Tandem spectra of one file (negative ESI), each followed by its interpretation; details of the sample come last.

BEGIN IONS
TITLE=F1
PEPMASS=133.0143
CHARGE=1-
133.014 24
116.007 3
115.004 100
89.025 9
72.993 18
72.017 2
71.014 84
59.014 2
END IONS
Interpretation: Main product ions: 115.004 C4H3O4-, 89.025 C3H5O3-, 72.993 C2HO3-, 71.014 C3H3O2-. The ion is C4H5O5-. Class: Hydroxy acids and derivatives. CE 27.5.

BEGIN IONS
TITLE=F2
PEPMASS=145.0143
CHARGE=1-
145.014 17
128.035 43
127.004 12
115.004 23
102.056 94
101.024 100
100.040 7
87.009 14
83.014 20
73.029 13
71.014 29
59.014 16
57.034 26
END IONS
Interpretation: Assigned ions: 101.024 C4H5O3-, 71.014 C3H3O2-, 57.034 C3H5O-. C5H5O5-; most likely C5H6O5 as [M-H]-. No structure assigned. CE 27.5.
Ranked candidates for C5H6O5 [M-H]-: Alpha-ketoglutaric acid, O=C(O)CCC(=O)C(=O)O 0.37 | 2-(carboxymethyl)oxirane-2-carboxylic acid, O=C(O)CC1(C(=O)O)CO1 0.06 | 5-hydroxy-2,4-dioxopentanoic acid, O=C(CO)CC(=O)C(=O)O 0.04 | oxetane-2,3-dicarboxylic acid, O=C(O)C1COC1C(=O)O 0.04 | none of these 0.49

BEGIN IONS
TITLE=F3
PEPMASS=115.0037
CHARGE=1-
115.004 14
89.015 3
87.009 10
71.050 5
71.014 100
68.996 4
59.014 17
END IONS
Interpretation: Fragment formulas: 87.009 C3H3O3-, 71.014 C3H3O2-, 59.014 C2H3O2-. C4H3O4-; most likely C4H4O4 as [M-H]-. No structure assigned. CE 27.5.
Ranked candidates for C4H4O4 [M-H]-: Fumaric acid, O=C(O)C=CC(=O)O 0.28 | 5-hydroxyoxolane-2,3-dione, O=C1CC(O)OC1=O 0.05 | 3,4-dihydroxycyclobutane-1,2-dione, O=C1C(=O)C(O)C1O 0.04 | none of these 0.63

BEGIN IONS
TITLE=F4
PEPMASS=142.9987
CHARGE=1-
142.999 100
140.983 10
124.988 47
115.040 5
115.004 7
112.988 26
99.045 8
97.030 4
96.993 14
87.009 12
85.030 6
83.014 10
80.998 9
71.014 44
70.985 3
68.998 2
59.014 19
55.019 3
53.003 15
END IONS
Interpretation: The ion is C5H3O5-. CE 27.5.

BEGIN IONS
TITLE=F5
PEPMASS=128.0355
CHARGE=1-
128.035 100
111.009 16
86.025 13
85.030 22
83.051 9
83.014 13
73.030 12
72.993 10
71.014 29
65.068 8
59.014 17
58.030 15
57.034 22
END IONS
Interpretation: C5H6NO3-; most likely C5H7NO3 as [M-H]-. No structure assigned. CE 27.5.
Ranked candidates for C5H7NO3 [M-H]-: 3-acetyloxirane-2-carboxamide, CC(=O)C1OC1C(N)=O 0.10 | 3-hydroxypiperidine-2,5-dione, O=C1CNC(=O)C(O)C1 0.07 | 4-Oxoproline, O=C1CNC(C(=O)O)C1 0.06 | 3,4-dioxopentanamide, CC(=O)C(=O)CC(N)=O 0.04 | 3-hydroxy-3-methylpyrrolidine-2,5-dione, CC1(O)CC(=O)NC1=O (in silico) 0.03 | none of these 0.70

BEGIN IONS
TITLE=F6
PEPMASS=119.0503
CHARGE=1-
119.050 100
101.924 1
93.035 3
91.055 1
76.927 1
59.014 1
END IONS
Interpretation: C8H7O-; most likely C8H8O as [M-H]-. No structure assigned. CE 27.5.
Ranked candidates for C8H8O [M-H]-: 2-Ethenylphenol, C=Cc1ccccc1O 0.28 | 4-Vinylphenol, [H]C=Cc1ccc(O)cc1 0.08 | none of these 0.64

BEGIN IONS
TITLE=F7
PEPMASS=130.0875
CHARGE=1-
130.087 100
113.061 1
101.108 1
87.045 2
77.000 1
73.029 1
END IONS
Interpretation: Fragment formulas: 113.061 C6H9O2-, 87.045 C4H7O2-, 73.029 C3H5O2-. C6H12NO2-; most likely C6H13NO2 as [M-H]-. No structure assigned. CE 27.5.

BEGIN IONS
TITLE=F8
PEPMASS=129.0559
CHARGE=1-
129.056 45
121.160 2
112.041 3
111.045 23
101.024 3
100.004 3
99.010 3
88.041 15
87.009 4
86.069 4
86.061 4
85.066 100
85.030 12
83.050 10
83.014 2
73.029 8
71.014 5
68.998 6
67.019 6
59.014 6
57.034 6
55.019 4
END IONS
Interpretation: Peaks explained: 111.045 C6H7O2-, 85.066 C5H9O-, 85.030 C4H5O2-. The ion is C6H9O3-. CE 27.5.

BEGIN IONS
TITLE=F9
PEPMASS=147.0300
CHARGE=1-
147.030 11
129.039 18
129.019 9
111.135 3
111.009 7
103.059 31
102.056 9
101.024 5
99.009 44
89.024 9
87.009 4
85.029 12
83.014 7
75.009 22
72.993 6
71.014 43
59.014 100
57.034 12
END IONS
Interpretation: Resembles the [M-H-H2O]- spectrum of Gluconic acid (O=C(O)C(O)C(O)C(O)C(O)CO, m/z 177.0405); the precursor differs by -CH2O. Ion formula C5H7O5-. The formula is firmer than the structure. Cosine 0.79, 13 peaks. CE 27.5.

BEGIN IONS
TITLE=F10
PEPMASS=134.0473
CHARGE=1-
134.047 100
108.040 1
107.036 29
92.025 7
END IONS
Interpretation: [M-H]- of C5H5N5: Adenine, Nc1nc[nH]c2ncnc1-2. CE 27.5.
Ranked candidates for C5H5N5 [M-H]-: Adenine, Nc1nc[nH]c2ncnc1-2 0.94 | none of these 0.06

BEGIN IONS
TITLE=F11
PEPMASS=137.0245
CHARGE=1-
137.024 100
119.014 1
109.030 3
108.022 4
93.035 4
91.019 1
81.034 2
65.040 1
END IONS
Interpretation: The ion is C7H5O3-. Class: Organooxygen compounds. CE 27.5.

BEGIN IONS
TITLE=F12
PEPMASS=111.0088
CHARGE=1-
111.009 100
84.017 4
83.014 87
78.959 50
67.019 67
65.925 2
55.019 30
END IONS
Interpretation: C5H3O3-; most likely C5H4O3 as [M-H]-. No structure assigned. CE 27.5.
Ranked candidates for C5H4O3 [M-H]-: 3-hydroxy-2H-pyran-2-one, O=c1occcc1O 0.30 | 5-hydroxyfuran-2-carbaldehyde, O=Cc1ccc(O)o1 0.11 | 3-hydroxyfuran-2-carbaldehyde, O=Cc1occc1O 0.06 | 5-hydroxypyran-2-one, O=c1ccc(O)co1 0.05 | 5-hydroxycyclopent-3-ene-1,2-dione, O=C1C=CC(O)C1=O (in silico) 0.03 | none of these 0.45

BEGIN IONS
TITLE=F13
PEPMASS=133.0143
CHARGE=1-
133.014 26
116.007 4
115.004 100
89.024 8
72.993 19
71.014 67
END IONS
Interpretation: Assigned ions: 115.004 C4H3O4-, 89.024 C3H5O3-, 72.993 C2HO3-, 71.014 C3H3O2-. The ion is C4H5O5-. Class: Hydroxy acids and derivatives. CE 27.5.

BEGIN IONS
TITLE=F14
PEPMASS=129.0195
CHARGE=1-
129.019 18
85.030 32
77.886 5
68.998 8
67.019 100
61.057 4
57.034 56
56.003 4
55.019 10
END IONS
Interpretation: The ion is C5H5O4-. CE 27.5.

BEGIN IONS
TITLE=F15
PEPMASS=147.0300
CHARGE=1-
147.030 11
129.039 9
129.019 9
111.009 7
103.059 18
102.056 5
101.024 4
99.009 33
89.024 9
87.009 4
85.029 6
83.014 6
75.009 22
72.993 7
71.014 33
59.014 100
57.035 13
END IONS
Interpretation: Peaks explained: 71.014 C3H3O2-, 59.014 C2H3O2-. The ion is C5H7O5-. CE 27.5.

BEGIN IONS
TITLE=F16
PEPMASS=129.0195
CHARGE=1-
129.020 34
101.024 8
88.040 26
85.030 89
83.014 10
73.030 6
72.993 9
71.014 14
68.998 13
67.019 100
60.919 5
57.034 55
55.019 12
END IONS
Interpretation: The ion is C5H5O4-. CE 27.5.

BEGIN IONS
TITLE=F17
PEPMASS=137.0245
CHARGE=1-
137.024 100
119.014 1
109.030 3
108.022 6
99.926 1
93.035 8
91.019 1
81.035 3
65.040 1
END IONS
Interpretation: The ion is C7H5O3-. Class: Organooxygen compounds. CE 27.5.

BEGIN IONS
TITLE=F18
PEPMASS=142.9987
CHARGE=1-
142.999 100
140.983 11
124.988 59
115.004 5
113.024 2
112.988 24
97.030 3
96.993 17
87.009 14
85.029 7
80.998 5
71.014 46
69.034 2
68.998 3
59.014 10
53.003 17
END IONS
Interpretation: Main product ions: 112.988 C4HO4-, 71.014 C3H3O2-. The ion is C5H3O5-. CE 27.5.
